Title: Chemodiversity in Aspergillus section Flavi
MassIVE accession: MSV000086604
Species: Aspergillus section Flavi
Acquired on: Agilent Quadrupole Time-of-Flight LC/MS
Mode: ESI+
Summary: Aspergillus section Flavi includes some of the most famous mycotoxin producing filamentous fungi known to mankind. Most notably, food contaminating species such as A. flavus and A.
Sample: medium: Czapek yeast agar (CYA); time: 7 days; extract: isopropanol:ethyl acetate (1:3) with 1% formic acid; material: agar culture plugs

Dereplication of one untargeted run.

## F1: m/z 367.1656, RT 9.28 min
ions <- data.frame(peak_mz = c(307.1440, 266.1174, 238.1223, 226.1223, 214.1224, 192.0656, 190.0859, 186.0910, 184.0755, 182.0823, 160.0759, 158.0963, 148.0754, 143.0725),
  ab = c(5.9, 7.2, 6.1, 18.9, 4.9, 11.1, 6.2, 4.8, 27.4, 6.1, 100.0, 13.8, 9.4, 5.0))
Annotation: Assigned ions: 226.1223 C15H16NO+, 184.0755 C12H10NO+, 160.0759 C10H10NO+, 158.0963 C11H12N+. C21H23N2O4+; most likely C21H22N2O4 as [M+H]+. No structure assigned. (p = 0.96).
Structure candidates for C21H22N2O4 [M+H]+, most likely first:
  Speradine a, CC(=O)C1=C(O)C2C3C4C(=O)N(C)c5cccc(c54)CC3C(C)(C)N2C1=O (0.42)
  none of these (0.58)

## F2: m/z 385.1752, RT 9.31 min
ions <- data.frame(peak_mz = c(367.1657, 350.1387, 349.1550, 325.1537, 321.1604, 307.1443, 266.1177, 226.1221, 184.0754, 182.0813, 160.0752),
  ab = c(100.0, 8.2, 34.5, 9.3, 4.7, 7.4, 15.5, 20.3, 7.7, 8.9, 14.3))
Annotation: Fragment formulas: 367.1657 C21H23N2O4+, 349.1550 C21H21N2O3+. C21H25N2O5+; most likely C21H24N2O5 as [M+H]+. No structure assigned. (p = 0.99).
Structure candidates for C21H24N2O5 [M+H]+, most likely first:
  CC(=O)C1=C(O)C2C3C(Cc4cccc5c4C3(O)C(O)N5C)C(C)(C)N2C1=O (in silico) (0.18)
  none of these (0.82)

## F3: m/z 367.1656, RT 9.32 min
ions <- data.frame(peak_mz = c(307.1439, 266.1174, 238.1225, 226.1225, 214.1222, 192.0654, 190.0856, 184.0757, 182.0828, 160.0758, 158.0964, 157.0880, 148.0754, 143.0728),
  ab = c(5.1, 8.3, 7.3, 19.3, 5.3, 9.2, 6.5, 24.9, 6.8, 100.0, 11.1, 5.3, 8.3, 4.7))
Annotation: Fragments: 266.1174 C17H16NO2+, 226.1225 C15H16NO+, 192.0654 C10H10NO3+, 184.0757 C12H10NO+, 160.0758 C10H10NO+, 158.0964 C11H12N+. C21H23N2O4+; most likely C21H22N2O4 as [M+H]+. No structure assigned. (p = 0.96).
Structure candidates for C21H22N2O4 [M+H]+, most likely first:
  Speradine a, CC(=O)C1=C(O)C2C3C4C(=O)N(C)c5cccc(c54)CC3C(C)(C)N2C1=O (0.42)
  none of these (0.58)

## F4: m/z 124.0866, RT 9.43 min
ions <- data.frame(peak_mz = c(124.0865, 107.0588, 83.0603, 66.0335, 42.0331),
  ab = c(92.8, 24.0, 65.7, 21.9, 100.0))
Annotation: Assigned ions: 83.0603 C4H7N2+, 66.0335 C4H4N+, 42.0331 C2H4N+. Composition C6H10N3+; not identified further. (p = 1.00)

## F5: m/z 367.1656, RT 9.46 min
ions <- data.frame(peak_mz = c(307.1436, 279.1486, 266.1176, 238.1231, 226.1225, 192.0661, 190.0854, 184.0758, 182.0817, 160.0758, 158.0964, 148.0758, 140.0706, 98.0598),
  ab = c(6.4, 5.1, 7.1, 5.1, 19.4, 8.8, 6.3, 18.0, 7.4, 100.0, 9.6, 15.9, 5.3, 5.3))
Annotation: Fragments: 226.1225 C15H16NO+, 192.0661 C10H10NO3+, 184.0758 C12H10NO+, 160.0758 C10H10NO+, 158.0964 C11H12N+, 148.0758 C9H10NO+. C21H23N2O4+; most likely C21H22N2O4 as [M+H]+. No structure assigned. (p = 0.95).
Structure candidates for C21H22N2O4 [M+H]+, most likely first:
  Speradine a, CC(=O)C1=C(O)C2C3C4C(=O)N(C)c5cccc(c54)CC3C(C)(C)N2C1=O (0.42)
  none of these (0.58)

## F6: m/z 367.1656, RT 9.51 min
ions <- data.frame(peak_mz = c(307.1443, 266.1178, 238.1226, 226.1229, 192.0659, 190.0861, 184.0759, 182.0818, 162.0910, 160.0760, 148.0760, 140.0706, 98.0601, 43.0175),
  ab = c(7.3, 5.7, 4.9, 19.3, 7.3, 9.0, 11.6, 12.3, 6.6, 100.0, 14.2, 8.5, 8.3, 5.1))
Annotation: Fragments: 226.1229 C15H16NO+, 160.0760 C10H10NO+, 148.0760 C9H10NO+. C21H23N2O4+; most likely C21H22N2O4 as [M+H]+. No structure assigned. (p = 0.95).
Structure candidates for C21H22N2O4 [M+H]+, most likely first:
  Speradine a, CC(=O)C1=C(O)C2C3C4C(=O)N(C)c5cccc(c54)CC3C(C)(C)N2C1=O (0.42)
  none of these (0.58)

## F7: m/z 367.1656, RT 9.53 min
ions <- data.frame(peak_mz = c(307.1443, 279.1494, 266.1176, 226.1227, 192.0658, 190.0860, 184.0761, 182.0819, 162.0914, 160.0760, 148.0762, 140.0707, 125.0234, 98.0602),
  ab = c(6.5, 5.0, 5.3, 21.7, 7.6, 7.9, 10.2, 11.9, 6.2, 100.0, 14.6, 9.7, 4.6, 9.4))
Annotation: Assigned ions: 226.1227 C15H16NO+, 160.0760 C10H10NO+. C21H23N2O4+; most likely C21H22N2O4 as [M+H]+. No structure assigned. (p = 0.95).
Structure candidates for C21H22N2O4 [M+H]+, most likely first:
  Speradine a, CC(=O)C1=C(O)C2C3C4C(=O)N(C)c5cccc(c54)CC3C(C)(C)N2C1=O (0.42)
  none of these (0.58)

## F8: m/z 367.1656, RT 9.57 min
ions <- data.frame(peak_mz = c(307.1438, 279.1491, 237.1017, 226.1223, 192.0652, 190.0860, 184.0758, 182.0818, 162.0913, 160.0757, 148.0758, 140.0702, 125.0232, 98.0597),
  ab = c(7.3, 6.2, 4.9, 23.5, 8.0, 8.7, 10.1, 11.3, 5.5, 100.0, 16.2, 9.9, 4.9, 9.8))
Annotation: Peaks explained: 226.1223 C15H16NO+, 184.0758 C12H10NO+, 182.0818 C9H12NO3+, 160.0757 C10H10NO+, 148.0758 C9H10NO+, 140.0702 C7H10NO2+. C21H23N2O4+; most likely C21H22N2O4 as [M+H]+. No structure assigned. (p = 0.94).
Structure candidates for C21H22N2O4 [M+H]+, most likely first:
  Speradine a, CC(=O)C1=C(O)C2C3C4C(=O)N(C)c5cccc(c54)CC3C(C)(C)N2C1=O (0.42)
  none of these (0.58)

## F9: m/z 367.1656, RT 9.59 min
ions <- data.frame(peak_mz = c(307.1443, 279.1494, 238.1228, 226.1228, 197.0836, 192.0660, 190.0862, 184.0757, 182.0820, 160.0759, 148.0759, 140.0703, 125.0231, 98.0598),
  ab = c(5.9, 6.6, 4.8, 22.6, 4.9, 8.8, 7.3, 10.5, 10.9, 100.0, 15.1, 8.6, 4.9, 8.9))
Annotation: Main product ions: 226.1228 C15H16NO+, 160.0759 C10H10NO+. C21H23N2O4+; most likely C21H22N2O4 as [M+H]+. No structure assigned. (p = 0.94).
Structure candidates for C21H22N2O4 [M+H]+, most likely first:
  Speradine a, CC(=O)C1=C(O)C2C3C4C(=O)N(C)c5cccc(c54)CC3C(C)(C)N2C1=O (0.42)
  none of these (0.58)

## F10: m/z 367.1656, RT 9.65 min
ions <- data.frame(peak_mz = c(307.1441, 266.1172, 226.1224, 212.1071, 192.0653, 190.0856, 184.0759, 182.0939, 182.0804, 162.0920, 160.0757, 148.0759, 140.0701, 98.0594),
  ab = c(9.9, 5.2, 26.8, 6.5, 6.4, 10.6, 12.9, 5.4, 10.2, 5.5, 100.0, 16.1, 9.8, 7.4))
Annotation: Fragments: 226.1224 C15H16NO+, 184.0759 C12H10NO+, 160.0757 C10H10NO+, 148.0759 C9H10NO+. C21H23N2O4+; most likely C21H22N2O4 as [M+H]+. No structure assigned. (p = 0.95).
Structure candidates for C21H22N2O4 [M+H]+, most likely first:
  Speradine a, CC(=O)C1=C(O)C2C3C4C(=O)N(C)c5cccc(c54)CC3C(C)(C)N2C1=O (0.42)
  none of these (0.58)

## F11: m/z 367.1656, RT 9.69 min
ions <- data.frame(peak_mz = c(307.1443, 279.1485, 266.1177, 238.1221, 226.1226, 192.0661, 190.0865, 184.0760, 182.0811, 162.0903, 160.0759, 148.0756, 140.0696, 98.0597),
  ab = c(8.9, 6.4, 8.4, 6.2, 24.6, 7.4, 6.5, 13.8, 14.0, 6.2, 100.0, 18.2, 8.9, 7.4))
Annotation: Fragment formulas: 226.1226 C15H16NO+, 182.0811 C9H12NO3+, 160.0759 C10H10NO+, 148.0756 C9H10NO+. C21H23N2O4+; most likely C21H22N2O4 as [M+H]+. No structure assigned. (p = 0.94).
Structure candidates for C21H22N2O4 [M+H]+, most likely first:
  Speradine a, CC(=O)C1=C(O)C2C3C4C(=O)N(C)c5cccc(c54)CC3C(C)(C)N2C1=O (0.42)
  none of these (0.58)

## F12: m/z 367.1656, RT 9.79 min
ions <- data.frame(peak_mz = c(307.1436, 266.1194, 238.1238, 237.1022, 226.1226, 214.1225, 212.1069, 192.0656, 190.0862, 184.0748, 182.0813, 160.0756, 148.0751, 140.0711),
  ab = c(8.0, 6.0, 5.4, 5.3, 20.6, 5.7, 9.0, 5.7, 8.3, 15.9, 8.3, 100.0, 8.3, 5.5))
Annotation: Fragment formulas: 226.1226 C15H16NO+, 184.0748 C12H10NO+, 160.0756 C10H10NO+. C21H23N2O4+; most likely C21H22N2O4 as [M+H]+. No structure assigned. (p = 0.94).
Structure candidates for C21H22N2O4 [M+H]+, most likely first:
  Speradine a, CC(=O)C1=C(O)C2C3C4C(=O)N(C)c5cccc(c54)CC3C(C)(C)N2C1=O (0.42)
  none of these (0.58)

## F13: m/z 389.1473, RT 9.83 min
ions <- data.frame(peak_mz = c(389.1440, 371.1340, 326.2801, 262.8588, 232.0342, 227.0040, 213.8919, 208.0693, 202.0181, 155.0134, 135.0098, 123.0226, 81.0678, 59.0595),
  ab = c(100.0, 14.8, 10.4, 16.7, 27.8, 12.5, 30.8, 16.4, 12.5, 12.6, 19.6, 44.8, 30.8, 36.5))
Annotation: C21H22N2NaO4+; most likely C21H22N2O4 as [M+Na]+. No structure assigned. This ion alone may not settle the call. (p = 0.91)

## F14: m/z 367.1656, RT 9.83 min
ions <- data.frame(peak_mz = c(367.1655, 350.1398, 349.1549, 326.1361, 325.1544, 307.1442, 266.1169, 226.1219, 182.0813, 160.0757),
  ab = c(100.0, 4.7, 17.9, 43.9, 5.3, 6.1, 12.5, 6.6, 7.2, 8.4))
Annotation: Fragments: 349.1549 C21H21N2O3+, 326.1361 C19H20NO4+. Composition C21H23N2O4+; not identified further. (p = 1.00)

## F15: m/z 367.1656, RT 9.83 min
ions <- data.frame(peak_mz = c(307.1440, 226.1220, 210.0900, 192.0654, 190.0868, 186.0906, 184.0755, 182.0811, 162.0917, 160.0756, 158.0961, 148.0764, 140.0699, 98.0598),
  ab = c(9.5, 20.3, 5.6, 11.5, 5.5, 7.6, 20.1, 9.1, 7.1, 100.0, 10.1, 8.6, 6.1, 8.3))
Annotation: Fragment formulas: 226.1220 C15H16NO+, 160.0756 C10H10NO+. C21H23N2O4+; most likely C21H22N2O4 as [M+H]+. No structure assigned. (p = 0.94).
Structure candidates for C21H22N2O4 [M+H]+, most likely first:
  Speradine a, CC(=O)C1=C(O)C2C3C4C(=O)N(C)c5cccc(c54)CC3C(C)(C)N2C1=O (0.42)
  none of these (0.58)

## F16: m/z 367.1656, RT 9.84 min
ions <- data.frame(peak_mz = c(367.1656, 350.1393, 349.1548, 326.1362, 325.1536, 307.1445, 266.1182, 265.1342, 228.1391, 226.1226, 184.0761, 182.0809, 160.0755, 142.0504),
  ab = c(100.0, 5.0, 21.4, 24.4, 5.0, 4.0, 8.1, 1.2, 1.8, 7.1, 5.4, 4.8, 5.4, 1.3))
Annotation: Assigned ions: 349.1548 C21H21N2O3+, 326.1362 C19H20NO4+, 266.1182 C17H16NO2+. Composition C21H23N2O4+; not identified further. (p = 1.00)

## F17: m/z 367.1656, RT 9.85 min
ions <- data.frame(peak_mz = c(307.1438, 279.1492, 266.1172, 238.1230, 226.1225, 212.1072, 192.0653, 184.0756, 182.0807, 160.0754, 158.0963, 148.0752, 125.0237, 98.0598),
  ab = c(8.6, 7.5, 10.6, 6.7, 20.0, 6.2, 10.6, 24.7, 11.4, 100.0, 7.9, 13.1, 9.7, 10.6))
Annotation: Fragment formulas: 226.1225 C15H16NO+, 184.0756 C12H10NO+, 160.0754 C10H10NO+. C21H23N2O4+; most likely C21H22N2O4 as [M+H]+. No structure assigned. (p = 0.94).
Structure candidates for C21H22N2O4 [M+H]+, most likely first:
  Speradine a, CC(=O)C1=C(O)C2C3C4C(=O)N(C)c5cccc(c54)CC3C(C)(C)N2C1=O (0.42)
  none of these (0.58)

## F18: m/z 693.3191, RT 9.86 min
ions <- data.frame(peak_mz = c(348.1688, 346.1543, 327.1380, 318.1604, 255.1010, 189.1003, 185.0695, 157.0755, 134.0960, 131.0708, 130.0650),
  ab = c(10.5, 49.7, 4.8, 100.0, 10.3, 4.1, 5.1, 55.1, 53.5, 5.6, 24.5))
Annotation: Fragment formulas: 348.1688 C21H22N3O2+, 346.1543 C21H20N3O2+, 318.1604 C20H20N3O+, 157.0755 C10H9N2+, 134.0960 C9H12N+, 130.0650 C9H8N+. C42H41N6O4+; most likely C42H40N6O4 as [M+H]+. No structure assigned. (p = 0.93).
Structure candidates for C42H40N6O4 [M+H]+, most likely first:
  Ditryptophenaline, CN1C(=O)C2CC3(C45CC6C(=O)N(C)C(Cc7ccccc7)C(=O)N6C4Nc4ccccc45)c4ccccc4NC3N2C(=O)C1Cc1ccccc1 (0.41)
  CN1C(=O)C(Cc2cn(C34CC5C(=O)N(C)C(Cc6ccccc6)C(=O)N5C3Nc3ccccc34)c3ccccc23)NC(=O)C1Cc1ccccc1 (0.20)
  CN1C(=O)C(Cc2c[nH]c3cc(C45CC6C(=O)N(C)C(Cc7ccccc7)C(=O)N6C4Nc4ccccc45)ccc23)NC(=O)C1Cc1ccccc1 (0.05)
  none of these (0.34)

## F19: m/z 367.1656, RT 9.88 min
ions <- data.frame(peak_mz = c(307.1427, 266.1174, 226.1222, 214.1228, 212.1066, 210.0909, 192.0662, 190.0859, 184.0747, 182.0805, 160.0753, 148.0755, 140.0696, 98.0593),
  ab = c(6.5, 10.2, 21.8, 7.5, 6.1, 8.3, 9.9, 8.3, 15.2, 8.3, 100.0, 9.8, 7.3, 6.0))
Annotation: Assigned ions: 226.1222 C15H16NO+, 184.0747 C12H10NO+, 160.0753 C10H10NO+. C21H23N2O4+; most likely C21H22N2O4 as [M+H]+. No structure assigned. (p = 0.94).
Structure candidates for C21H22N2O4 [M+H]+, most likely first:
  Speradine a, CC(=O)C1=C(O)C2C3C4C(=O)N(C)c5cccc(c54)CC3C(C)(C)N2C1=O (0.42)
  none of these (0.58)

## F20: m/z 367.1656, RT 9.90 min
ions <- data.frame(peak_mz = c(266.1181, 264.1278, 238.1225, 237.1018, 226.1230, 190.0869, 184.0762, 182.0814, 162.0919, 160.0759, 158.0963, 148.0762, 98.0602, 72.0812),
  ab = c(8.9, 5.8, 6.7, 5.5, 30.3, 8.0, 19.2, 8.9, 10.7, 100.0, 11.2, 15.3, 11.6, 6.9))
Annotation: Fragment formulas: 226.1230 C15H16NO+, 160.0759 C10H10NO+. C21H23N2O4+; most likely C21H22N2O4 as [M+H]+. No structure assigned. (p = 0.93).
Structure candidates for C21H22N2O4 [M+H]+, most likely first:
  Speradine a, CC(=O)C1=C(O)C2C3C4C(=O)N(C)c5cccc(c54)CC3C(C)(C)N2C1=O (0.42)
  none of these (0.58)

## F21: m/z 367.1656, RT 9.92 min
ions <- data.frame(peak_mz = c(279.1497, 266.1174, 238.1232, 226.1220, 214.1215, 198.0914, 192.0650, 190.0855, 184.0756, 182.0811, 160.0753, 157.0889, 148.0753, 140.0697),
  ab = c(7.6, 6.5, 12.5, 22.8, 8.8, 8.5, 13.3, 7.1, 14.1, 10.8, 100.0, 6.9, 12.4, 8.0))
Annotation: Fragments: 226.1220 C15H16NO+, 160.0753 C10H10NO+. C21H23N2O4+; most likely C21H22N2O4 as [M+H]+. No structure assigned. (p = 0.92).
Structure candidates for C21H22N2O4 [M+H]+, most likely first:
  Speradine a, CC(=O)C1=C(O)C2C3C4C(=O)N(C)c5cccc(c54)CC3C(C)(C)N2C1=O (0.42)
  none of these (0.58)

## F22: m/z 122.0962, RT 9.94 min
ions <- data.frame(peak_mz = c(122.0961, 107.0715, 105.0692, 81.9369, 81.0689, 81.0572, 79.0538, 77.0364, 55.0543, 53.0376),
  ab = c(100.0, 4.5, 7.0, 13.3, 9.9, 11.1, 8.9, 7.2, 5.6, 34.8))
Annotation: Assigned ions: 81.0689 C6H9+, 53.0376 C4H5+. Composition C8H12N+; not identified further. (p = 1.00)

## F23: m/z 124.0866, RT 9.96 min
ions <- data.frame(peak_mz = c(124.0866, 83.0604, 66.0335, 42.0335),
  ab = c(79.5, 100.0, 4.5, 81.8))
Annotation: Assigned ions: 83.0604 C4H7N2+, 66.0335 C4H4N+, 42.0335 C2H4N+. Composition C6H10N3+; not identified further. (p = 1.00)

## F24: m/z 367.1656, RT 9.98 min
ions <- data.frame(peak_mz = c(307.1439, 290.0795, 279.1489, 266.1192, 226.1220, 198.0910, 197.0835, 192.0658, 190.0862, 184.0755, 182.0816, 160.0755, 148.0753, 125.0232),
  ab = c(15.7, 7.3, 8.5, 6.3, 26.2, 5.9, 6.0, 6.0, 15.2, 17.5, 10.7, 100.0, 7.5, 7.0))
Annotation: Assigned ions: 226.1220 C15H16NO+, 160.0755 C10H10NO+. C21H23N2O4+; most likely C21H22N2O4 as [M+H]+. No structure assigned. (p = 0.93).
Structure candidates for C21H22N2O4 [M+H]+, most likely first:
  Speradine a, CC(=O)C1=C(O)C2C3C4C(=O)N(C)c5cccc(c54)CC3C(C)(C)N2C1=O (0.42)
  none of these (0.58)

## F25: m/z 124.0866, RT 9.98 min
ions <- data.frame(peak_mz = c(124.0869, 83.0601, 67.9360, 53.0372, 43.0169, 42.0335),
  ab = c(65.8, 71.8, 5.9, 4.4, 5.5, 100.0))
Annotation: Assigned ions: 83.0601 C4H7N2+, 42.0335 C2H4N+. Composition C6H10N3+; not identified further. (p = 1.00)

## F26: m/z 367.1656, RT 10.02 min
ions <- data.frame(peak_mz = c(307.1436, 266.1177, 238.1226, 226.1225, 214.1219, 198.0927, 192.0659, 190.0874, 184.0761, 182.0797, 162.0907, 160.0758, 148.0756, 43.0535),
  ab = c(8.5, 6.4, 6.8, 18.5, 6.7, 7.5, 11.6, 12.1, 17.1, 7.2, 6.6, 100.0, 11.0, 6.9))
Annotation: Assigned ions: 307.1436 C19H19N2O2+, 226.1225 C15H16NO+, 192.0659 C10H10NO3+, 184.0761 C12H10NO+, 160.0758 C10H10NO+, 148.0756 C9H10NO+. C21H23N2O4+; most likely C21H22N2O4 as [M+H]+. No structure assigned. (p = 0.94).
Structure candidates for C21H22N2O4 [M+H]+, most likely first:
  Speradine a, CC(=O)C1=C(O)C2C3C4C(=O)N(C)c5cccc(c54)CC3C(C)(C)N2C1=O (0.42)
  none of these (0.58)

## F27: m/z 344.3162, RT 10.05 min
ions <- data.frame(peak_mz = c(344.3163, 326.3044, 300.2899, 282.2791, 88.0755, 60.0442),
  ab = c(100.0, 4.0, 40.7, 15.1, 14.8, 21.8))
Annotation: Fragment formulas: 300.2899 C18H38NO2+, 282.2791 C18H36NO+, 88.0755 C4H10NO+, 60.0442 C2H6NO+. Composition C20H42NO3+; not identified further. (p = 0.98).
Structure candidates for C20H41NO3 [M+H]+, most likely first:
  4-(hydroxymethyl)-2-methyl-6-tetradecyl-1,3-oxazinan-5-ol, CCCCCCCCCCCCCCC1OC(C)NC(CO)C1O (0.39)
  none of these (0.61)

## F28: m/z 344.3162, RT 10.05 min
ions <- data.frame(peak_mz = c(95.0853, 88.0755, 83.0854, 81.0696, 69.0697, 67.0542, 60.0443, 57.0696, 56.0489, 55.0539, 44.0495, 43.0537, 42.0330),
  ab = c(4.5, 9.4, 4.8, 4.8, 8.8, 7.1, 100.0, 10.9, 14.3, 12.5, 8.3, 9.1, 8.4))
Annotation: Assigned ions: 60.0443 C2H6NO+, 56.0489 C3H6N+, 55.0539 C4H7+. C20H42NO3+; most likely C20H41NO3 as [M+H]+. No structure assigned. (p = 0.91).
Structure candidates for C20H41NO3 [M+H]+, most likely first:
  4-(hydroxymethyl)-2-methyl-6-tetradecyl-1,3-oxazinan-5-ol, CCCCCCCCCCCCCCC1OC(C)NC(CO)C1O (0.18)
  none of these (0.82)

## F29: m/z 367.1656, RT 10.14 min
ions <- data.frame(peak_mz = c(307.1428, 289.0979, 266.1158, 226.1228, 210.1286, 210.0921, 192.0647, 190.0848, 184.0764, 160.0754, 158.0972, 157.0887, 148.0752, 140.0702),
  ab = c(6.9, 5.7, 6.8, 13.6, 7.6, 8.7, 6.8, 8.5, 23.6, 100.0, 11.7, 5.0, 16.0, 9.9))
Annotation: C21H23N2O4+; most likely C21H22N2O4 as [M+H]+. No structure assigned. (p = 0.92).
Structure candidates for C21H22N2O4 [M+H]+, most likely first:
  Speradine a, CC(=O)C1=C(O)C2C3C4C(=O)N(C)c5cccc(c54)CC3C(C)(C)N2C1=O (0.42)
  none of these (0.58)

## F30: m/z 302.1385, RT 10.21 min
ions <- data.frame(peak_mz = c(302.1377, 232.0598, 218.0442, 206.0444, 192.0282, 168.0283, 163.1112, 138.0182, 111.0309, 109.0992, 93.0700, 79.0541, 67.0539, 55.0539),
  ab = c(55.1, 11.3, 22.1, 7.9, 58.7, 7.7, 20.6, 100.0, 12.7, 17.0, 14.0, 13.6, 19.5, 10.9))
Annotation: Assigned ions: 218.0442 C11H8NO4+, 192.0282 C9H6NO4+, 163.1112 C11H15O+, 138.0182 C6H4NO3+, 93.0700 C7H9+, 67.0539 C5H7+. C17H20NO4+; most likely C17H19NO4 as [M+H]+. No structure assigned. (p = 0.94).
Structure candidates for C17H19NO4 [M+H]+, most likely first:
  C=C1NC(=O)c2c1oc(C=CC=CCCCCC)c(O)c2=O (in silico) (0.16)
  none of these (0.84)

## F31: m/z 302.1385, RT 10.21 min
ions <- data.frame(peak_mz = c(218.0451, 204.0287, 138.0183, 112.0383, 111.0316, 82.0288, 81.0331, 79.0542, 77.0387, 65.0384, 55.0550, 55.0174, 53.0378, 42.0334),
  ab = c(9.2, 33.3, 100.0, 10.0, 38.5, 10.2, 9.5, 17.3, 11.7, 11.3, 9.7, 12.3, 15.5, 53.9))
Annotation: Fragment formulas: 204.0287 C10H6NO4+, 138.0183 C6H4NO3+, 42.0334 C2H4N+. C17H20NO4+; most likely C17H19NO4 as [M+H]+. No structure assigned. (p = 0.93).
Structure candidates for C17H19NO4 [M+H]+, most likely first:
  C=C1NC(=O)c2c1oc(C=CC=CCCCCC)c(O)c2=O (in silico) (0.15)
  none of these (0.85)

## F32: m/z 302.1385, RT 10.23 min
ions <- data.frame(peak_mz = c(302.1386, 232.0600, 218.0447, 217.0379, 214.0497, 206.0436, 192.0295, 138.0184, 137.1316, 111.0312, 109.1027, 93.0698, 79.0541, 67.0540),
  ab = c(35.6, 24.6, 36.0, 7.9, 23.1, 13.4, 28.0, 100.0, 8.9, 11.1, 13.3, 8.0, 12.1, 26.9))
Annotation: Fragments: 232.0600 C12H10NO4+, 218.0447 C11H8NO4+, 214.0497 C12H8NO3+, 192.0295 C9H6NO4+, 138.0184 C6H4NO3+, 67.0540 C5H7+. C17H20NO4+; most likely C17H19NO4 as [M+H]+. No structure assigned. (p = 0.94).
Structure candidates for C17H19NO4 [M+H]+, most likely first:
  C=C1NC(=O)c2c1oc(C=CC=CCCCCC)c(O)c2=O (in silico) (0.16)
  none of these (0.84)

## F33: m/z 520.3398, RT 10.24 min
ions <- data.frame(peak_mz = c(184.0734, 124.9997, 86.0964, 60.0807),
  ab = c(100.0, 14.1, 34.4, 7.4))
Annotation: Assigned ions: 184.0734 C5H15NO4P+, 124.9997 C2H6O4P+, 86.0964 C5H12N+, 60.0807 C3H10N+. Level 3: LPC 18:2 | C26H50NO7P | [M+H]+. Double-bond position and branching are not determined.
